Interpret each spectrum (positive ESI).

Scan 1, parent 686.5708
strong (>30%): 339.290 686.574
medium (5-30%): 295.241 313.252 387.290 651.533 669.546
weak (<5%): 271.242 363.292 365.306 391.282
Head-group and chain ions give diacylglycerol: DG 18:1_22:5, C43H72O5, [M+NH4]+. RT = 470 s.
Peak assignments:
- 295.241 C22H31+
- 313.252 C22H33O+
- 339.290 C21H39O3+
- 363.292 C23H39O3+
- 387.290 C25H39O3+
- 651.533 C43H71O4+ (loss of H2O + NH3)
- 669.546 C43H73O5+ (loss of NH3)
- 686.574 C43H76NO5+ (precursor)

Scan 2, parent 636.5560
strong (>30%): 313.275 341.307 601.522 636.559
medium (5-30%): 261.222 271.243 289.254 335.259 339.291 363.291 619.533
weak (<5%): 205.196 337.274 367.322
[M+NH4]+ of DG 36:3, C39H70O5 (rule-based lipid annotation). RT = 477 s.
Peak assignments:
- 205.196 C15H25+
- 261.222 C18H29O+
- 271.243 C20H31+
- 289.254 C20H33O+
- 313.275 C19H37O3+
- 335.259 C21H35O3+
- 339.291 C21H39O3+
- 341.307 C21H41O3+
- 363.291 C23H39O3+
- 601.522 C39H69O4+ (loss of H2O + NH3)
- 619.533 C39H71O5+ (loss of NH3)
- 636.559 C39H74NO5+ (precursor)

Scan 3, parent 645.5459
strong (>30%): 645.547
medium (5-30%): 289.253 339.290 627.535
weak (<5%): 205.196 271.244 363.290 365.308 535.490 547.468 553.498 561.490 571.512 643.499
Ion formula C41H73O5+; adduct and structure open. Likely class: Glycerolipids. (p = 1.00). RT = 477 s.
Peak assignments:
- 271.244 C20H31+
- 289.253 C20H33O+
- 339.290 C21H39O3+
- 363.290 C23H39O3+
- 535.490 C38H63O+
- 553.498 C38H65O2+ (loss of C3H8O3)
- 627.535 C41H71O4+ (loss of H2O)
- 645.547 C41H73O5+ (precursor)

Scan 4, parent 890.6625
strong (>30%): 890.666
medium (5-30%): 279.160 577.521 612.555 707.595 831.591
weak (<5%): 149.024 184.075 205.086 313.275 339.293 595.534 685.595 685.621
Ion C50H94NNaO8P+, likely [M+Na]+ of C50H94NO8P; structure open. Likely class: Glycerophospholipids. (p = 0.91). RT = 478 s.
Peak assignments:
- 149.024 C8H5O3+
- 205.086 C12H13O3+
- 279.160 C16H23O4+
- 313.275 C19H37O3+
- 339.293 C24H37N+•
- 612.555 C37H74NO5+
- 831.591 C47H85NaO8P+ (loss of C3H9N)
- 890.666 C50H94NNaO8P+ (precursor)

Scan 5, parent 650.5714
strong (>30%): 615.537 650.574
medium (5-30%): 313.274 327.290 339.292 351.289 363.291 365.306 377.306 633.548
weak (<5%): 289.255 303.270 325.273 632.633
Ion C40H76NO5+, likely [M+NH4]+ of C40H72O5; structure open. Likely class: Glycerolipids. (p = 1.00). RT = 480 s.
Peak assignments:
- 303.270 C21H35O+
- 313.274 C19H37O3+
- 325.273 C20H37O3+
- 327.290 C20H39O3+
- 351.289 C22H39O3+
- 363.291 C23H39O3+
- 365.306 C23H41O3+
- 377.306 C24H41O3+
- 615.537 C40H71O4+ (loss of H2O + NH3)
- 633.548 C40H73O5+ (loss of NH3)
- 650.574 C40H76NO5+ (precursor)

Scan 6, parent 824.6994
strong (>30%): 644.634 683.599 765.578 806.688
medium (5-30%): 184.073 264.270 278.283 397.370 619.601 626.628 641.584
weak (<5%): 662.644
Ion C49H94NO8+, likely [M+H]+ of C49H93NO8; structure open. (p = 0.93). RT = 486 s.
Peak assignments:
- 264.270 C18H34N+
- 278.283 C19H36N+
- 619.601 C41H79O3+
- 626.628 C43H80NO+
- 644.634 C43H82NO2+
- 806.688 C49H92NO7+ (loss of H2O)

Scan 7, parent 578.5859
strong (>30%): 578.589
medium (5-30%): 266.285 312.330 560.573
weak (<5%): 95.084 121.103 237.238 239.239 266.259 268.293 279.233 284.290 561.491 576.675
Ion formula C38H76NO2+; adduct and structure open. (p = 1.00). RT = 487 s.
Peak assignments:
- 266.285 C18H36N+
- 560.573 C38H74NO+ (loss of H2O)
- 578.589 C38H76NO2+ (precursor)
Ranked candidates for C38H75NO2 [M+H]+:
- N-[(E,2S,3R)-3-hydroxyoctadec-4-en-2-yl]icosanamide, CCCCCCCCCCCCCC=CC(O)C(C)NC(=O)CCCCCCCCCCCCCCCCCCC, p=0.30
- N-[(E,2R)-1-hydroxyoctadec-4-en-2-yl]icosanamide, CCCCCCCCCCCCCC=CCC(CO)NC(=O)CCCCCCCCCCCCCCCCCCC, p=0.05
- something else, p=0.65

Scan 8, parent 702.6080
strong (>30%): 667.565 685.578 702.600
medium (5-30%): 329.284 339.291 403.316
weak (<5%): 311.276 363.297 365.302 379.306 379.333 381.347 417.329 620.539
Best ion formula, uncertain: C44H80NO5+. RT = 498 s.
Peak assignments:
- 329.284 C23H37O+
- 339.291 C21H39O3+
- 667.565 C44H75O4+ (loss of H2O + NH3)
- 685.578 C44H77O5+ (loss of NH3)
- 702.600 C44H80NO5+ (precursor)

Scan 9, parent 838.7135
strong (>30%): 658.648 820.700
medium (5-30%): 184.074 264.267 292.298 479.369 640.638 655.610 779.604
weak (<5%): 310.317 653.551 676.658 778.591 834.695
Ion C50H96NO8+, likely [M+H]+ of C50H95NO8; structure open. Likely class: Sphingolipids. (p = 0.96). RT = 504 s.
Peak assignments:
- 264.267 C18H34N+
- 292.298 C20H38N+
- 640.638 C44H82NO+
- 658.648 C44H84NO2+
- 676.658 C44H86NO3+
- 820.700 C50H94NO7+ (loss of H2O)

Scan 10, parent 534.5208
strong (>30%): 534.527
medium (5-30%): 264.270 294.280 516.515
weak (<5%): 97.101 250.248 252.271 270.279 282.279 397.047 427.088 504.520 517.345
Ion C35H68NO2+, likely [M+H-H2O]+ of C35H69NO3; structure open. Likely class: Sphingolipids. (p = 0.97). RT = 510 s.
Peak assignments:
- 264.270 C18H34N+
- 282.279 C18H36NO+
- 294.280 C19H36NO+
- 516.515 C35H66NO+ (loss of H2O)
- 534.527 C35H68NO2+ (precursor)

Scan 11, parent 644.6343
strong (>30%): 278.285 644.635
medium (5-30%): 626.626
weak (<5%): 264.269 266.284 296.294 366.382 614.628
Ion formula C43H82NO2+; adduct and structure open. Likely class: Sphingolipids. (p = 1.00). RT = 518 s.
Peak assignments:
- 264.269 C18H34N+
- 266.284 C18H36N+
- 278.285 C19H36N+
- 296.294 C19H38NO+
- 614.628 C42H80NO+ (loss of CH2O)
- 626.626 C43H80NO+ (loss of H2O)
- 644.635 C43H82NO2+ (precursor)

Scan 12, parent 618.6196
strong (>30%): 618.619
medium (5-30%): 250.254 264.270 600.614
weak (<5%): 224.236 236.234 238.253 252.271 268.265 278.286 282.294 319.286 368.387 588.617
Ion formula C41H80NO2+; adduct and structure open. Likely class: Sphingolipids. (p = 0.99). RT = 526 s.
Peak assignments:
- 238.253 C16H32N+
- 250.254 C17H32N+
- 264.270 C18H34N+
- 268.265 C17H34NO+
- 278.286 C19H36N+
- 368.387 C24H50NO+
- 618.619 C41H80NO2+ (precursor)

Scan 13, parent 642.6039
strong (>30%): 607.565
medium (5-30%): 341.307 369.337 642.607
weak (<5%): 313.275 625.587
Best ion formula, uncertain: C39H80NO5+. RT = 534 s.
Peak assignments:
- 341.307 C21H41O3+
- 369.337 C23H45O3+
- 607.565 C39H75O4+ (loss of H2O + NH3)
- 642.607 C39H80NO5+ (precursor)

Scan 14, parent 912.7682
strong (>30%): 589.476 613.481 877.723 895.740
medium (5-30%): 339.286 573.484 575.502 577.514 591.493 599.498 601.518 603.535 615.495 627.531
Ion formula C55H103NNaO7+; adduct and structure open. Another ion of the same compound would help confirm this. (p = 0.92). RT = 557 s.
Peak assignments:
- 339.286 C19H40NaO3+
- 573.484 C35H66NaO4+
- 577.514 C35H70NaO4+
- 591.493 C35H68NaO5+
- 599.498 C37H68NaO4+
- 613.481 C37H66NaO5+
- 895.740 C55H100NaO7+ (loss of NH3)

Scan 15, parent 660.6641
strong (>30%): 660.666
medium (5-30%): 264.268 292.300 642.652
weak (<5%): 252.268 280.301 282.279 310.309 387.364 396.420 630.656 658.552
Cer 44:1;O2, C44H87NO3, [M+H-H2O]+; ceramide by its class-specific fragments. Sum composition; the individual chains are not resolved. RT = 559 s.
Peak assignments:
- 252.268 C17H34N+
- 264.268 C18H34N+
- 280.301 C19H38N+
- 282.279 C18H36NO+
- 292.300 C20H38N+
- 310.309 C20H40NO+
- 630.656 C43H84NO+ (loss of CH2O)
- 642.652 C44H84NO+ (loss of H2O)
- 660.666 C44H86NO2+ (precursor)

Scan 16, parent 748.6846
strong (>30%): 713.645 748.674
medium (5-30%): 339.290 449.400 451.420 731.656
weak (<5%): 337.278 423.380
Ion C47H90NO5+, likely [M+NH4]+ of C47H86O5; structure open. Likely class: Glycerolipids. (p = 0.99). RT = 564 s.
Peak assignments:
- 339.290 C21H39O3+
- 449.400 C29H53O3+
- 713.645 C47H85O4+ (loss of H2O + NH3)
- 731.656 C47H87O5+ (loss of NH3)
- 748.674 C47H90NO5+ (precursor)

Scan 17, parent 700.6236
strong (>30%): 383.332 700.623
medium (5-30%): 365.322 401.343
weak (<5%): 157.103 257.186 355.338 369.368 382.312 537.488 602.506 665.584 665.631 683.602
Ion C45H82NO4+, likely [M+NH4]+ of C45H78O4; structure open. Likely class: Steroids and steroid derivatives. (p = 0.91). RT = 569 s.
Peak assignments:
- 355.338 C26H43+
- 365.322 C27H41+
- 382.312 C26H40NO+
- 383.332 C27H43O+
- 401.343 C27H45O2+
- 665.584 C45H77O3+ (loss of H2O + NH3)
- 683.602 C45H79O4+ (loss of NH3)
- 700.623 C45H82NO4+ (precursor)

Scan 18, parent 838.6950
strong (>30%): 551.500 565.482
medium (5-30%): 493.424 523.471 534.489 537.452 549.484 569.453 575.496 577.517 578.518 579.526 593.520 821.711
Ion formula C53H92NO6+; adduct and structure open. Likely class: Glycerolipids. (p = 0.98). RT = 573 s.
Peak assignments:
- 493.424 C31H57O4+
- 523.471 C33H63O4+
- 534.489 C34H64NO3+
- 537.452 C33H61O5+
- 565.482 C35H65O5+
- 577.517 C37H69O4+
- 578.518 C36H68NO4+

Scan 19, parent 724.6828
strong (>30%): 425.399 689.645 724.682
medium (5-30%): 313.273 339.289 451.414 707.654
Fragments are those of a diacylglycerol. Mass fits DG 42:1, C45H86O5, as [M+NH4]+. RT = 576 s.
Peak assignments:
- 313.273 C19H37O3+
- 339.289 C21H39O3+
- 425.399 C27H53O3+
- 451.414 C29H55O3+
- 689.645 C45H85O4+ (loss of H2O + NH3)
- 707.654 C45H87O5+ (loss of NH3)
- 724.682 C45H90NO5+ (precursor)

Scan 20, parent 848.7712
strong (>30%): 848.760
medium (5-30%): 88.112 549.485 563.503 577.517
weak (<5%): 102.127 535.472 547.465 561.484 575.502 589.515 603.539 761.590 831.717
Precursor ion composition C53H102NO6+; no structure assigned. RT = 580 s.
Peak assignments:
- 88.112 C5H14N+
- 102.127 C6H16N+
- 535.472 C34H63O4+
- 549.485 C35H65O4+
- 561.484 C36H65O4+
- 563.503 C36H67O4+
- 575.502 C37H67O4+
- 577.517 C37H69O4+
- 603.539 C39H71O4+

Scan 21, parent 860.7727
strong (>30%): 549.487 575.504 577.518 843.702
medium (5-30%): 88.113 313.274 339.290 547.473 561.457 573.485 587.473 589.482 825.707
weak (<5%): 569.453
Ion formula C54H102NO6+; adduct and structure open. Likely class: Glycerolipids. (p = 0.99). RT = 582 s.
Peak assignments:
- 313.274 C19H37O3+
- 339.290 C21H39O3+
- 547.473 C35H63O4+
- 549.487 C35H65O4+
- 573.485 C37H65O4+
- 575.504 C37H67O4+
- 577.518 C37H69O4+
- 589.482 C37H65O5+

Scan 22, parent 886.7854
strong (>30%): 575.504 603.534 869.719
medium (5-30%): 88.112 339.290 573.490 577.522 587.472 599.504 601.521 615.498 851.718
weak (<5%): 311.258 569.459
Ion formula C56H104NO6+; adduct and structure open. Likely class: Glycerolipids. (p = 0.98). RT = 585 s.
Peak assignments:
- 339.290 C21H39O3+
- 573.490 C37H65O4+
- 575.504 C37H67O4+
- 577.522 C37H69O4+
- 599.504 C39H67O4+
- 601.521 C39H69O4+
- 603.534 C39H71O4+
- 615.498 C39H67O5+

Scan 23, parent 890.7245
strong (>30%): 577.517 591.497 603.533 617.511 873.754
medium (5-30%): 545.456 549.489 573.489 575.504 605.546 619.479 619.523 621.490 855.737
Ion formula C55H97NNaO6+; adduct and structure open. Another ion of the same compound would help confirm this. (p = 0.93). RT = 586 s.
Peak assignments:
- 605.546 C37H74NaO4+

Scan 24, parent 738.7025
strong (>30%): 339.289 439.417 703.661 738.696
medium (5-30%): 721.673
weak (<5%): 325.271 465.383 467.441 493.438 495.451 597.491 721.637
DG 18:1_25:0, C46H88O5, [M+NH4]+; diacylglycerol by its class-specific fragments. RT = 587 s.
Peak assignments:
- 339.289 C21H39O3+
- 439.417 C28H55O3+
- 703.661 C46H87O4+ (loss of H2O + NH3)
- 721.673 C46H89O5+ (loss of NH3)
- 738.696 C46H92NO5+ (precursor)

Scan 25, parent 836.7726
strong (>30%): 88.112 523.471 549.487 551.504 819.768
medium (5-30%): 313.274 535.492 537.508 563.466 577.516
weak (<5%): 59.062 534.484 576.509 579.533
Ion formula C52H102NO6+; adduct and structure open. Likely class: Glycerolipids. (p = 0.93). RT = 590 s.
Peak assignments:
- 313.274 C19H37O3+
- 523.471 C33H63O4+
- 549.487 C35H65O4+
- 551.504 C35H67O4+
- 577.516 C37H69O4+

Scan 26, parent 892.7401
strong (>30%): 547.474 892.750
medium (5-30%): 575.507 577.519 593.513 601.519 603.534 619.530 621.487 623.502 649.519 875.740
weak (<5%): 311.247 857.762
Formula only (level 4): ion C57H98NO6+; adduct uncertain. RT = 593 s.
Peak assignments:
- 547.474 C35H63O4+
- 577.519 C37H69O4+
- 593.513 C37H69O5+
- 601.519 C39H69O4+
- 603.534 C39H71O4+
- 619.530 C39H71O5+
- 621.487 C41H65O4+
- 623.502 C41H67O4+
- 649.519 C43H69O4+
- 875.740 C57H97NO5+•
- 892.750 C57H98NO6+ (precursor)

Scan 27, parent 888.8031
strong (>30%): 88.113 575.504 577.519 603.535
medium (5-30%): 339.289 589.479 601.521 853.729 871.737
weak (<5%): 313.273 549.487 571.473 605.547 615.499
Best ion formula, uncertain: C56H106NO6+. (p = 0.54). RT = 596 s.
Peak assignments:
- 339.289 C21H39O3+
- 575.504 C37H67O4+
- 577.519 C37H69O4+
- 589.479 C37H65O5+
- 601.521 C39H69O4+
- 603.535 C39H71O4+

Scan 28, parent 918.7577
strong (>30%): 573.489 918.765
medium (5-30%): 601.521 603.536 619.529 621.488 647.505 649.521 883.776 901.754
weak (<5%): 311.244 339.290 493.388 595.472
Formula only (level 4): ion C59H100NO6+; adduct uncertain. RT = 596 s.
Peak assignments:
- 339.290 C21H39O3+
- 493.388 C30H53O5+
- 573.489 C37H65O4+
- 595.472 C39H63O4+
- 601.521 C39H69O4+
- 603.536 C39H71O4+
- 619.529 C39H71O5+
- 621.488 C41H65O4+
- 647.505 C43H67O4+
- 649.521 C43H69O4+
- 901.754 C59H99NO5+•
- 918.765 C59H100NO6+ (precursor)

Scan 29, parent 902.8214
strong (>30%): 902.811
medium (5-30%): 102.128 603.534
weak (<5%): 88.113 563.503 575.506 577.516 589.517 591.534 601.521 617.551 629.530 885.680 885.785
Ion formula C57H108NO6+; adduct and structure open. Likely class: Glycerolipids. (p = 0.99). RT = 599 s.
Peak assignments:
- 563.503 C36H67O4+
- 575.506 C37H67O4+
- 577.516 C37H69O4+
- 589.517 C38H69O4+
- 601.521 C39H69O4+
- 603.534 C39H71O4+
- 885.785 C57H105O6+ (loss of NH3)
- 902.811 C57H108NO6+ (precursor)

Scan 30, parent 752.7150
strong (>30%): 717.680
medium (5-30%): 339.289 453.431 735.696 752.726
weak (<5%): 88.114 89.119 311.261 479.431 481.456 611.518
Lipid: DG 18:1_26:0 (C47H90O5, [M+NH4]+). RT = 600 s.
Peak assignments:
- 339.289 C21H39O3+
- 453.431 C29H57O3+
- 717.680 C47H89O4+ (loss of H2O + NH3)

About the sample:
Run type: pooled QC
Method: positive mode QTOF
Dataset: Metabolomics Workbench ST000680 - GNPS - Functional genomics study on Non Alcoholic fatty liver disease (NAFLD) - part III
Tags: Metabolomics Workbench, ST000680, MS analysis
